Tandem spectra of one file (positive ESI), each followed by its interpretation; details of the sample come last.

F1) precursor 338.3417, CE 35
55.0541|904(C4H7+) 57.0697|558(C4H9+) 69.0697|1000(C5H9+) 71.0853|388(C5H11+) 81.0697|513(C6H9+) 83.0853|836(C6H11+) 93.0696|378(C7H9+) 95.0853|480(C7H11+) 97.1009|625(C7H13+) 106.0730|545
Call: C22H44NO+; most likely C22H43NO as [M+H]+. No structure assigned. (p = 0.96). It comes off at 2.3 min.

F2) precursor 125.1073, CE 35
41.0385|37(C3H5+ (loss of C4H8N2)) 42.0337|58(C2H4N+ (loss of C5H9N)) 43.0177|19 57.0697|172(C4H9+ (loss of C3H4N2)) 69.0445|394(C3H5N2+ (loss of C4H8)) 84.0443|19 95.0602|69(C5H7N2+ (loss of C2H6)) 109.0758|227(C6H9N2+ (loss of CH4)) 110.0836|229 125.1071|1000(precursor)
Call: Composition C7H13N2+; not identified further. (p = 1.00). It comes off at 2.3 min.

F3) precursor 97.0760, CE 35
41.0385|117(C3H5+ (loss of C2H4N2)) 42.0337|212(C2H4N+ (loss of C3H5N)) 43.0178|103 56.0493|105(C3H6N+ (loss of C2H3N)) 57.0445|1000(C2H5N2+ (loss of C3H4)) 61.0616|69 86.0282|90 90.0584|79
Call: Composition C5H9N2+; not identified further. (p = 0.98). It comes off at 2.3 min.
Possible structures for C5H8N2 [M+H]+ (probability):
  2-ethenyl-2,3-dihydro-1H-imidazole, C=CC1NC=CN1 (0.10)
  N-[(Z)-prop-2-enylideneamino]ethenamine, C=CC=NNC=C (0.03)
  other (0.87)

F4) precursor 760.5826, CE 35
86.0963|110(C5H12N+) 95.0854|11 98.9840|10 124.9997|74(C2H6O4P+) 184.0732|1000(C5H15NO4P+) 185.0764|17 606.5533|50 760.5835|62(precursor)
Call: PC 34:1, C42H82NO8P, [M+H]+; phosphatidylcholine by its class-specific fragments. It comes off at 2.3 min.

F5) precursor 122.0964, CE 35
41.0385|318(C3H5+ (loss of C5H7N)) 43.0177|975 53.0384|301(C4H5+ (loss of C4H7N)) 67.0540|489(C5H7+ (loss of C3H5N)) 79.0540|393(C6H7+ (loss of C2H5N)) 80.0492|1000(C5H6N+ (loss of C3H6)) 80.0574|361 81.0697|692(C6H9+ (loss of C2H3N)) 95.0852|307(C7H11+ (loss of HCN)) 96.0441|294
Call: Composition C8H12N+; not identified further. (p = 0.90). It comes off at 2.3 min.

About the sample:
Organism: Homo sapiens
Instrument: Thermo Orbitrap Fusion Lumos Tribrid
Method: HILIC positive mode
Health: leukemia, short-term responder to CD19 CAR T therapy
Treatment: untreated control
Material: CAR-T cells
Run details: outcome: Short term responders
Project: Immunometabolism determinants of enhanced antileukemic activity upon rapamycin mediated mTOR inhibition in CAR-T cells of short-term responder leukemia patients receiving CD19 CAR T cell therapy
